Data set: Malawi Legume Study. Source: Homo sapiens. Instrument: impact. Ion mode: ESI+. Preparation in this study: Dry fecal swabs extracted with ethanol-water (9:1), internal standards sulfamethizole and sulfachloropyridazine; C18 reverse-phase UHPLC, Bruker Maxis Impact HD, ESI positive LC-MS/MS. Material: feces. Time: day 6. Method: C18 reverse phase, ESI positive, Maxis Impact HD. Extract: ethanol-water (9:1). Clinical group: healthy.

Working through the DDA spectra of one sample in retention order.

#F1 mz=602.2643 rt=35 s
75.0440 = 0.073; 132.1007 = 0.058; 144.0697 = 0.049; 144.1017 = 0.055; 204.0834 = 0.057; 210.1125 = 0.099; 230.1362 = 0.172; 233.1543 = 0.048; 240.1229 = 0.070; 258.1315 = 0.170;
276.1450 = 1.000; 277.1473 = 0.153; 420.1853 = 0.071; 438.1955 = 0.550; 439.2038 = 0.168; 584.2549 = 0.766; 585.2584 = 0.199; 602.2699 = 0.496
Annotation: Ion C24H44NO16+, likely [M+H]+ of C24H43NO16; structure open.
Annotated peaks: m/z 602.2699 precursor; m/z 584.2549 C24H42NO15+ (loss of H2O); m/z 438.1955 C18H32NO11+ (loss of C6H12O5); m/z 420.1853 C18H30NO10+ (loss of C6H14O6); m/z 276.1450 C12H22NO6+; m/z 240.1229 C12H18NO4+; m/z 233.1543 C15H21O2+; m/z 210.1125 C11H16NO3+; m/z 144.1017 C7H14NO2+; m/z 132.1007 C6H14NO2+; m/z 75.0440 C3H7O2+

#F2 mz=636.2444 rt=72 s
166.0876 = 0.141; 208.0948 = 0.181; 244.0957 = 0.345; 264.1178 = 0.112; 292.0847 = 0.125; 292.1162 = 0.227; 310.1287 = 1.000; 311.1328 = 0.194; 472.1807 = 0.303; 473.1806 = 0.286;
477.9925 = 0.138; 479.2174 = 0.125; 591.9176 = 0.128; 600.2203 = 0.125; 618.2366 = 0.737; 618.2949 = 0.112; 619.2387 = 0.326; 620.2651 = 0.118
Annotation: Level 4: C32H39F2NO8S | [M+H]+.
Annotated peaks: m/z 618.2366 C32H38F2NO7S+ (loss of H2O); m/z 600.2203 C32H36F2NO6S+ (loss of 2 H2O); m/z 479.2174 C22H35F2NO6S+•; m/z 166.0876 C6H13FNO3+

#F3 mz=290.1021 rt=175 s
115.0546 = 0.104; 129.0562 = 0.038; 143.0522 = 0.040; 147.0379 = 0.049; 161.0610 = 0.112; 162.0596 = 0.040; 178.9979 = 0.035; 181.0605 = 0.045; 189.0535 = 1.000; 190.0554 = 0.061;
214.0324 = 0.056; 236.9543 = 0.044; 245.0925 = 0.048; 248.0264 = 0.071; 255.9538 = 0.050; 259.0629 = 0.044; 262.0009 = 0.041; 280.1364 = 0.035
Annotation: Composition C15H16NO5+; not identified further.
Annotated peaks: m/z 189.0535 C11H9O3+ (loss of C4H7NO2); m/z 115.0546 C9H7+ (loss of C6H9NO5)

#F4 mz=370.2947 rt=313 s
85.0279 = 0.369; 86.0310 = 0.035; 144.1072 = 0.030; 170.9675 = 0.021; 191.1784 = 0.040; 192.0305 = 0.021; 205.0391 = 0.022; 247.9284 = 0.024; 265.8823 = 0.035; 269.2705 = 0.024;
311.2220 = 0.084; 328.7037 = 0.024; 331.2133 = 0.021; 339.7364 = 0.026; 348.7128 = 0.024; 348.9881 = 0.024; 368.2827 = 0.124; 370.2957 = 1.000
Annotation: Composition C21H40NO4+; not identified further.
Annotated peaks: m/z 370.2957 precursor; m/z 311.2220 C18H31O4+ (loss of C3H9N); m/z 191.1784 C14H23+ (loss of C7H17NO4); m/z 85.0279 C4H5O2+

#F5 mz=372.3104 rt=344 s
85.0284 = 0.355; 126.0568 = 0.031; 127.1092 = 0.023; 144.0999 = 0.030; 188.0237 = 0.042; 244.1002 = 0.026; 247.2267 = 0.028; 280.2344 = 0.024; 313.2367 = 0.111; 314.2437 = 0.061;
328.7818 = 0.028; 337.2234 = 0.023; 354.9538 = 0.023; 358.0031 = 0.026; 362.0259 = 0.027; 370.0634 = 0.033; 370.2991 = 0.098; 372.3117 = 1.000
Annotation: Composition C21H42NO4+; not identified further. Class: Fatty Acyls.
Annotated peaks: m/z 372.3117 precursor; m/z 313.2367 C18H33O4+ (loss of C3H9N); m/z 247.2267 C14H31O3+ (loss of C7H11NO); m/z 85.0284 C4H5O2+
